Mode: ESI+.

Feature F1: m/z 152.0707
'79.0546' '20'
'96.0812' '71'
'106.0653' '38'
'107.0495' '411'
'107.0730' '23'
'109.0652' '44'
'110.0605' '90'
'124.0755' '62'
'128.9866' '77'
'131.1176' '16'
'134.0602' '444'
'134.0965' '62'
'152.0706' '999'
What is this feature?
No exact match. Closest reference: 3,4-dihydroxyphenylglycol, OCC(O)c1ccc(O)c(O)c1 ([M+H-H2O]+ 153.0546), shifted by -0.9840 (+HN -O). That gives C8H10NO2+. Treat the relationship as a lead only. It comes off at 0.5 min.
Peak formulas, by exact mass: m/z 79.0546 C6H7+ (C2H3NO2 lost) | m/z 96.0812 C6H10N+ (C2O2 lost) | m/z 106.0653 C7H8N+ (CH2O2 lost) | m/z 107.0495 C7H7O+ (CH3NO lost) | m/z 110.0605 C6H8NO+ (C2H2O lost) | m/z 124.0755 C7H10NO+ (CO lost) | m/z 134.0602 C8H8NO+ (H2O lost) | m/z 152.0706 C8H10NO2+ precursor

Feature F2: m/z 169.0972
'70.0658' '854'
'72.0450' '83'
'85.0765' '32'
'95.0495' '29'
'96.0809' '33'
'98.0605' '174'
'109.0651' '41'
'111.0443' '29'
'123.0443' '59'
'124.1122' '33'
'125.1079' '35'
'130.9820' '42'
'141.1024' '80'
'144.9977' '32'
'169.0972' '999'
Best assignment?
The ion is C8H13N2O2+. Likely class: Carboxylic acids and derivatives. It comes off at 0.4 min.
Peak formulas, by exact mass: m/z 70.0658 C4H8N+ (C4H5NO2 lost) | m/z 72.0450 C3H6NO+ (C5H7NO lost) | m/z 98.0605 C5H8NO+ (C3H5NO lost) | m/z 109.0651 C7H9O+ (CH4N2O lost) | m/z 123.0443 C7H7O2+ (CH6N2 lost) | m/z 125.1079 C7H13N2+ (CO2 lost) | m/z 141.1024 C7H13N2O+ (CO lost) | m/z 169.0972 C8H13N2O2+ precursor

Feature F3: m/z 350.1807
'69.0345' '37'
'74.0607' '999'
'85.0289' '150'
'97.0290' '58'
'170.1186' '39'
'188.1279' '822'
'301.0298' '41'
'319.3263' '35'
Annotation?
The ion is C15H28NO8+. It comes off at 0.9 min.
Peak formulas, by exact mass: m/z 74.0607 C3H8NO+ | m/z 85.0289 C4H5O2+ | m/z 97.0290 C5H5O2+ | m/z 188.1279 C9H18NO3+

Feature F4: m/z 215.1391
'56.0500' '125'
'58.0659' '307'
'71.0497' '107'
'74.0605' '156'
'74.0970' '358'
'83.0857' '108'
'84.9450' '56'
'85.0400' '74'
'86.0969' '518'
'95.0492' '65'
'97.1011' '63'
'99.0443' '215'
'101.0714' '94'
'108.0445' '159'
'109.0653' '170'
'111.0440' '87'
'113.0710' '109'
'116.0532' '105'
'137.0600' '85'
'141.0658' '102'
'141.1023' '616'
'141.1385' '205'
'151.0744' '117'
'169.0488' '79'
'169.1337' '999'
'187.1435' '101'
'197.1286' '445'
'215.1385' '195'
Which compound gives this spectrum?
Likely formula C10H18N2O3 ([M+H]+, ion C10H19N2O3+). It comes off at 0.5 min.
Structure candidates for C10H18N2O3 [M+H]+, most likely first: 20% CC(C)CC1NC(=O)C(C(C)O)NC1=O | 8% 3-butan-2-yl-6-(1-hydroxyethyl)piperazine-2,5-dione, CCC(C)C1NC(=O)C(C(C)O)NC1=O (in silico) | 72% none of these
Peak formulas, by exact mass: m/z 56.0500 C3H6N+ | m/z 58.0659 C3H8N+ | m/z 71.0497 C4H7O+ | m/z 74.0605 C3H8NO+ | m/z 74.0970 C4H12N+ | m/z 83.0857 C6H11+ | m/z 85.0400 C3H5N2O+ | m/z 86.0969 C5H12N+ | m/z 95.0492 C6H7O+ | m/z 97.1011 C7H13+ | m/z 99.0443 C5H7O2+ | m/z 101.0714 C4H9N2O+ | m/z 108.0445 C6H6NO+ | m/z 109.0653 C7H9O+ | m/z 111.0440 C6H7O2+ | m/z 113.0710 C5H9N2O+ | m/z 137.0600 C8H9O2+ (C2H10N2O lost) | m/z 141.0658 C6H9N2O2+ (C4H10O lost) | m/z 141.1023 C7H13N2O+ (C3H6O2 lost) | m/z 141.1385 C8H17N2+ (C2H2O3 lost) | m/z 169.1337 C9H17N2O+ (CH2O2 lost) | m/z 187.1435 C9H19N2O2+ (CO lost) | m/z 197.1286 C10H17N2O2+ (H2O lost) | m/z 215.1385 C10H19N2O3+ precursor

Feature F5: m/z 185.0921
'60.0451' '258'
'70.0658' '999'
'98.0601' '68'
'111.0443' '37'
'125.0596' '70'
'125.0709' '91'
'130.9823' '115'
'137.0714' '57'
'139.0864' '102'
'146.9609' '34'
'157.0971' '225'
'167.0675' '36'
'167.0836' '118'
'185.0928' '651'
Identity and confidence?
The ion is C8H13N2O3+. Likely class: Carboxylic acids and derivatives. It comes off at 0.4 min.
Structure candidates for C8H12N2O3 [M+H]+, most likely first: 47% O=C1NC(CO)C(=O)N2CCCC12 | 53% none of these
Peak formulas, by exact mass: m/z 60.0451 C2H6NO+ | m/z 70.0658 C4H8N+ | m/z 98.0601 C5H8NO+ (C3H5NO2 lost) | m/z 125.0596 C7H9O2+ (CH4N2O lost) | m/z 125.0709 C6H9N2O+ (C2H4O2 lost) | m/z 137.0714 C7H9N2O+ (CH4O2 lost) | m/z 139.0864 C7H11N2O+ (CH2O2 lost) | m/z 157.0971 C7H13N2O2+ (CO lost) | m/z 185.0928 C8H13N2O3+ precursor

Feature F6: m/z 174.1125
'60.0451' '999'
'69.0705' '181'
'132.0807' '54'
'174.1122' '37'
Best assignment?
Likely formula C8H15NO3 ([M+H]+, ion C8H16NO3+). Likely class: Carboxylic acids and derivatives. It comes off at 0.9 min.
Peak formulas, by exact mass: m/z 60.0451 C2H6NO+ | m/z 69.0705 C5H9+ | m/z 174.1122 C8H16NO3+ precursor

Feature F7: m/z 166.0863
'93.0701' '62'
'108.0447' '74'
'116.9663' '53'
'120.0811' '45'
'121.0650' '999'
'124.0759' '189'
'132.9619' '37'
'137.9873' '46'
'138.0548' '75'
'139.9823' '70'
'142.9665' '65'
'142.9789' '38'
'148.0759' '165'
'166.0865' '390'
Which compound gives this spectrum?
The ion is C9H12NO2+. It comes off at 1.0 min.
Peak formulas, by exact mass: m/z 93.0701 C7H9+ (C2H3NO2 lost) | m/z 108.0447 C6H6NO+ (C3H6O lost) | m/z 120.0811 C8H10N+ (CH2O2 lost) | m/z 121.0650 C8H9O+ (CH3NO lost) | m/z 124.0759 C7H10NO+ (C2H2O lost) | m/z 138.0548 C7H8NO2+ (C2H4 lost) | m/z 148.0759 C9H10NO+ (H2O lost) | m/z 166.0865 C9H12NO2+ precursor

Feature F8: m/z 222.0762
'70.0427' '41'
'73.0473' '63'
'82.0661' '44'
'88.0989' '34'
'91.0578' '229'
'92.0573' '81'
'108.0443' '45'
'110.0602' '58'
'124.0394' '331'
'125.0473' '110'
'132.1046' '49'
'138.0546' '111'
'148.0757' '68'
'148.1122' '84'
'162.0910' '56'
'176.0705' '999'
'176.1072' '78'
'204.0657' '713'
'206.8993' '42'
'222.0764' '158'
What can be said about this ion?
Likely formula C11H11NO4 ([M+H]+, ion C11H12NO4+). It comes off at 0.5 min.
Peak formulas, by exact mass: m/z 82.0661 C5H8N+ | m/z 108.0443 C6H6NO+ | m/z 110.0602 C6H8NO+ | m/z 124.0394 C6H6NO2+ (C5H6O2 lost) | m/z 125.0473 C6H7NO2+• | m/z 138.0546 C7H8NO2+ (C4H4O2 lost) | m/z 148.0757 C9H10NO+ (C2H2O3 lost) | m/z 176.0705 C10H10NO2+ (CH2O2 lost) | m/z 204.0657 C11H10NO3+ (H2O lost) | m/z 222.0764 C11H12NO4+ precursor

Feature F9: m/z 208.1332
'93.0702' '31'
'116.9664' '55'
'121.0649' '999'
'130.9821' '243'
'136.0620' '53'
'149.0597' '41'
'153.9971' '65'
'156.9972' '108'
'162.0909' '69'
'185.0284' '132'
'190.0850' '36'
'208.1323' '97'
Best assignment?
The ion is C12H18NO2+. It comes off at 0.4 min.
Peak formulas, by exact mass: m/z 121.0649 C8H9O+ (C4H9NO lost) | m/z 149.0597 C9H9O2+ (C3H9N lost) | m/z 162.0909 C10H12NO+ (C2H6O lost) | m/z 208.1323 C12H18NO2+ precursor

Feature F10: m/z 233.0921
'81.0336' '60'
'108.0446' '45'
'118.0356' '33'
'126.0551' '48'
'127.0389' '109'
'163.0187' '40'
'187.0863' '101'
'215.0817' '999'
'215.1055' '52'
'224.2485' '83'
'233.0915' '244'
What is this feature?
Likely formula C12H12N2O3 ([M+H]+, ion C12H13N2O3+). It comes off at 0.4 min.
Structure candidates for C12H12N2O3 [M+H]+, most likely first: 19% 4-(4-oxo-3,4-dihydroquinazolin-2-yl)butanoic acid, O=C(O)CCCc1nc2ccccc2c(=O)[nH]1 | 81% none of these
Peak formulas, by exact mass: m/z 81.0336 C5H5O+ | m/z 108.0446 C6H6NO+ | m/z 126.0551 C6H8NO2+ | m/z 127.0389 C6H7O3+ | m/z 187.0863 C11H11N2O+ (CH2O2 lost) | m/z 215.0817 C12H11N2O2+ (H2O lost) | m/z 233.0915 C12H13N2O3+ precursor

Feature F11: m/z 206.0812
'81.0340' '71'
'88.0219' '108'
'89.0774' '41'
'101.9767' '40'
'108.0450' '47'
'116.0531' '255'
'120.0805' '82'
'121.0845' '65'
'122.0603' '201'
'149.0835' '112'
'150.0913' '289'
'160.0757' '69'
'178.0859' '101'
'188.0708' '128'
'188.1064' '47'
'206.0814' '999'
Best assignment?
The ion is C11H12NO3+. It comes off at 0.9 min.
Structure candidates for C11H11NO3 [M+H]+, most likely first: 16% C#CCCC(=O)Nc1c(O)cccc1O (in silico) | 84% none of these
Peak formulas, by exact mass: m/z 81.0340 C5H5O+ | m/z 108.0450 C6H6NO+ (C5H6O2 lost) | m/z 120.0805 C8H10N+ (C3H2O3 lost) | m/z 122.0603 C7H8NO+ (C4H4O2 lost) | m/z 149.0835 C9H11NO+• | m/z 150.0913 C9H12NO+ (C2O2 lost) | m/z 160.0757 C10H10NO+ (CH2O2 lost) | m/z 178.0859 C10H12NO2+ (CO lost) | m/z 188.0708 C11H10NO2+ (H2O lost) | m/z 206.0814 C11H12NO3+ precursor

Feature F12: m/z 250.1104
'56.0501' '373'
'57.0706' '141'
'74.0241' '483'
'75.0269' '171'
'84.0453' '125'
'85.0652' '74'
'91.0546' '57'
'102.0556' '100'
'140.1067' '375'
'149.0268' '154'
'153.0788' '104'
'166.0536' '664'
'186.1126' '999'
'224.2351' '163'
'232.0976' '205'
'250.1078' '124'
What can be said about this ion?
Likely formula C10H19NO4S ([M+H]+, ion C10H20NO4S+). Likely class: Carboxylic acids and derivatives. It comes off at 0.7 min.
Structure candidates for C10H19NO4S [M+H]+, most likely first: 12% CCCCC(=O)NC(CCS(C)=O)C(=O)O (in silico) | 88% none of these
Peak formulas, by exact mass: m/z 56.0501 C3H6N+ | m/z 57.0706 C4H9+ | m/z 74.0241 C2H4NO2+ | m/z 84.0453 C4H6NO+ | m/z 85.0652 C5H9O+ | m/z 91.0546 C7H7+ | m/z 102.0556 C4H8NO2+ | m/z 140.1067 C8H14NO+ | m/z 149.0268 C5H9O3S+ | m/z 153.0788 C8H11NO2+• | m/z 166.0536 C5H12NO3S+ (C5H8O lost) | m/z 186.1126 C9H16NO3+ (CH4OS lost)

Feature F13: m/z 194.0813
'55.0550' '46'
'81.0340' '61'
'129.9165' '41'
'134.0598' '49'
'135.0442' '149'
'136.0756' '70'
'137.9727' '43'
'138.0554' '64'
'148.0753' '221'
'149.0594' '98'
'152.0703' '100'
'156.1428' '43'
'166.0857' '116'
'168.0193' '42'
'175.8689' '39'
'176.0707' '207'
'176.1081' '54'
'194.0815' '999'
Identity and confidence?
The ion is C10H12NO3+. It comes off at 0.4 min.
Peak formulas, by exact mass: m/z 55.0550 C4H7+ | m/z 81.0340 C5H5O+ | m/z 134.0598 C8H8NO+ (C2H4O2 lost) | m/z 135.0442 C8H7O2+ (C2H5NO lost) | m/z 136.0756 C8H10NO+ (C2H2O2 lost) | m/z 138.0554 C7H8NO2+ (C3H4O lost) | m/z 148.0753 C9H10NO+ (CH2O2 lost) | m/z 149.0594 C9H9O2+ (CH3NO lost) | m/z 152.0703 C8H10NO2+ (C2H2O lost) | m/z 166.0857 C9H12NO2+ (CO lost) | m/z 176.0707 C10H10NO2+ (H2O lost) | m/z 194.0815 C10H12NO3+ precursor

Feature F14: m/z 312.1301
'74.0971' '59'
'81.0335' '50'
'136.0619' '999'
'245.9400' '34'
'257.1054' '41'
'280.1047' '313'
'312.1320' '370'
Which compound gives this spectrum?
Likely formula C12H17N5O5 ([M+H]+, ion C12H18N5O5+). It comes off at 0.3 min.
Peak formulas, by exact mass: m/z 74.0971 C4H12N+ | m/z 81.0335 C5H5O+ | m/z 136.0619 C5H6N5+ | m/z 280.1047 C11H14N5O4+ (CH4O lost) | m/z 312.1320 C12H18N5O5+ precursor

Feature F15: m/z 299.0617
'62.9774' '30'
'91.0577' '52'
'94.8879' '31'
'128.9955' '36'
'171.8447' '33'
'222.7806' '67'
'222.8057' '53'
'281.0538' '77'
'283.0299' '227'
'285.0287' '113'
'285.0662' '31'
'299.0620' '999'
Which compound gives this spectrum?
No annotation. It comes off at 0.8 min.

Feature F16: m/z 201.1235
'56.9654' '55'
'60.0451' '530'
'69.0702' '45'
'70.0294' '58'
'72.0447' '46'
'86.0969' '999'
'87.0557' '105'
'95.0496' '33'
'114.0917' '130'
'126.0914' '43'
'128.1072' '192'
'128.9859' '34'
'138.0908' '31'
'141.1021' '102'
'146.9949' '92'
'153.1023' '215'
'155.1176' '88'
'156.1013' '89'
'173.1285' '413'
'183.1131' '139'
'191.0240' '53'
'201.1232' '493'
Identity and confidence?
The ion is C9H17N2O3+. Likely class: Carboxylic acids and derivatives. It comes off at 0.3 min.
Peak formulas, by exact mass: m/z 60.0451 C2H6NO+ | m/z 69.0702 C5H9+ | m/z 70.0294 C3H4NO+ | m/z 72.0447 C3H6NO+ | m/z 86.0969 C5H12N+ | m/z 87.0557 C3H7N2O+ | m/z 114.0917 C6H12NO+ (C3H5NO2 lost) | m/z 126.0914 C7H12NO+ (C2H5NO2 lost) | m/z 128.1072 C7H14NO+ (C2H3NO2 lost) | m/z 141.1021 C7H13N2O+ (C2H4O2 lost) | m/z 153.1023 C8H13N2O+ (CH4O2 lost) | m/z 155.1176 C8H15N2O+ (CH2O2 lost) | m/z 156.1013 C8H14NO2+ (CH3NO lost) | m/z 173.1285 C8H17N2O2+ (CO lost) | m/z 183.1131 C9H15N2O2+ (H2O lost) | m/z 201.1232 C9H17N2O3+ precursor

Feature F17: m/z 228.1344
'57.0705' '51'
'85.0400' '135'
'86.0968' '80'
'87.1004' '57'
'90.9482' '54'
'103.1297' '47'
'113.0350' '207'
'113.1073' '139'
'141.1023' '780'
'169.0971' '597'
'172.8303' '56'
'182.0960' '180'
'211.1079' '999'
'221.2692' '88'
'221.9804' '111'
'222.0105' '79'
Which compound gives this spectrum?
Likely formula C10H17N3O3 ([M+H]+, ion C10H18N3O3+). Likely class: Carboxylic acids and derivatives. It comes off at 0.5 min.
Structure candidates for C10H17N3O3 [M+H]+, most likely first: 39% Cordycedipeptide A, CCC(C)C1NC(=O)C(CC(N)=O)NC1=O | 20% CC(C)CC1NC(=O)C(CC(N)=O)NC1=O | 41% none of these
Peak formulas, by exact mass: m/z 57.0705 C4H9+ | m/z 85.0400 C3H5N2O+ | m/z 86.0968 C5H12N+ | m/z 113.0350 C4H5N2O2+ | m/z 113.1073 C6H13N2+ | m/z 141.1023 C7H13N2O+ (C3H5NO2 lost) | m/z 169.0971 C8H13N2O2+ (C2H5NO lost) | m/z 211.1079 C10H15N2O3+ (NH3 lost)

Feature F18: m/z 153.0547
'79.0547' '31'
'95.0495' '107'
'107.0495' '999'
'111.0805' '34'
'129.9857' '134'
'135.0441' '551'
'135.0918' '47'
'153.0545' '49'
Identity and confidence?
Likely formula C8H8O3 ([M+H]+, ion C8H9O3+). It comes off at 0.8 min.
Structure candidates for C8H8O3 [M+H]+, most likely first: 5% 4-hydroxyphenylacetic acid, O=C(O)Cc1ccc(O)cc1 | 5% 2-Hydroxyphenylacetic acid, O=C(O)Cc1ccccc1O | 4% Phenoxyacetic acid, O=C(O)COc1ccccc1 | 3% 2,4'-dihydroxyacetophenone, O=C(CO)c1ccc(O)cc1 | 83% none of these
Peak formulas, by exact mass: m/z 95.0495 C6H7O+ (C2H2O2 lost) | m/z 107.0495 C7H7O+ (CH2O2 lost) | m/z 135.0441 C8H7O2+ (H2O lost) | m/z 153.0545 C8H9O3+ precursor

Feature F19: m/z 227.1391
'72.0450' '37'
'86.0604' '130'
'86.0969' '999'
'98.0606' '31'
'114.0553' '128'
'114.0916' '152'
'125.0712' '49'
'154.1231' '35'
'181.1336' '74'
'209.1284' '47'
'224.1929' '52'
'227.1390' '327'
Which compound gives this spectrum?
Likely formula C11H18N2O3 ([M+H]+, ion C11H19N2O3+). Likely class: Carboxylic acids and derivatives. It comes off at 0.7 min.
Structure candidates for C11H18N2O3 [M+H]+, most likely first: 15% cyclo(L-Leu-L-4-Hyp), CC(C)CC1NC(=O)C2CC(O)CN2C1=O | 11% CC(C)CC1NC(=O)C2C(O)CCN2C1=O | 6% CCC(C)C1NC(=O)C2CC(O)CN2C1=O | 4% CCC(C)C1NC(=O)C2C(O)CCN2C1=O | 3% CC(C)CC1N=C(O)C2CCC(O)N2C1=O | 61% none of these
Peak formulas, by exact mass: m/z 86.0604 C4H8NO+ | m/z 86.0969 C5H12N+ | m/z 114.0553 C5H8NO2+ | m/z 114.0916 C6H12NO+ | m/z 125.0712 C6H9N2O+ | m/z 181.1336 C10H17N2O+ (CH2O2 lost) | m/z 209.1284 C11H17N2O2+ (H2O lost) | m/z 227.1390 C11H19N2O3+ precursor

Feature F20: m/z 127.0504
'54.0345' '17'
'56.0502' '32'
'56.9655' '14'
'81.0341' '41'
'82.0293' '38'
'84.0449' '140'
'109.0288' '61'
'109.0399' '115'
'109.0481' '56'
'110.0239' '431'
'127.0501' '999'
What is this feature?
Level 2: Thymine | C5H6N2O2 | [M+H]+ | Cc1cnc(O)nc1O. (Organoheterocyclic compounds > Diazines). It comes off at 0.3 min.
Peak formulas, by exact mass: m/z 54.0345 C3H4N+ (C2H3NO2 lost) | m/z 56.0502 C3H6N+ (C2HNO2 lost) | m/z 82.0293 C4H4NO+ (CH3NO lost) | m/z 84.0449 C4H6NO+ (HNCO lost) | m/z 109.0399 C5H5N2O+ (H2O lost) | m/z 110.0239 C5H4NO2+ (NH3 lost) | m/z 127.0501 C5H7N2O2+ precursor

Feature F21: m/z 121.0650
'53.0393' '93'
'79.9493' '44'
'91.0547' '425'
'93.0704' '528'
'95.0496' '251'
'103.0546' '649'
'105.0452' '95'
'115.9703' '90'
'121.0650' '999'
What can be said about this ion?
The ion is C8H9O+. It comes off at 0.9 min.
Peak formulas, by exact mass: m/z 53.0393 C4H5+ (C4H4O lost) | m/z 91.0547 C7H7+ (CH2O lost) | m/z 93.0704 C7H9+ (CO lost) | m/z 95.0496 C6H7O+ (C2H2 lost) | m/z 103.0546 C8H7+ (H2O lost) | m/z 121.0650 C8H9O+ precursor

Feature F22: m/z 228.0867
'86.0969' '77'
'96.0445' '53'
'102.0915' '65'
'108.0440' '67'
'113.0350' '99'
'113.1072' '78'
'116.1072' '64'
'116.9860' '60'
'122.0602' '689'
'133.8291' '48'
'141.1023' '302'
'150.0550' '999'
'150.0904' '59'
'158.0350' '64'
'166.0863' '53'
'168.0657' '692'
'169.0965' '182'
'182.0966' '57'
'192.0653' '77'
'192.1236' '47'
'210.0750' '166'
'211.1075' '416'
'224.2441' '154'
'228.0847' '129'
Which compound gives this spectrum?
Likely formula C10H13NO5 ([M+H]+, ion C10H14NO5+). It comes off at 0.4 min.
Peak formulas, by exact mass: m/z 96.0445 C5H6NO+ | m/z 108.0440 C6H6NO+ | m/z 122.0602 C7H8NO+ | m/z 150.0550 C8H8NO2+ (C2H6O3 lost) | m/z 166.0863 C9H12NO2+ (CH2O3 lost) | m/z 168.0657 C8H10NO3+ (C2H4O2 lost) | m/z 192.0653 C10H10NO3+ (2 H2O lost) | m/z 228.0847 C10H14NO5+ precursor

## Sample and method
Listed for the study as a whole: Botrytis cinerea, Bacillus subtilis
Mass spectrometer: Q Exactive HF
Preparation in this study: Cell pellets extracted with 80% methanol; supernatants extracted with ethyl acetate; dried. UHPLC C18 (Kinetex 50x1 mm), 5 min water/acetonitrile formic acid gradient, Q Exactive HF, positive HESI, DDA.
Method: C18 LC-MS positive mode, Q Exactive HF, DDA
Project: Botrytis-Bacillus - Interaction
Accession: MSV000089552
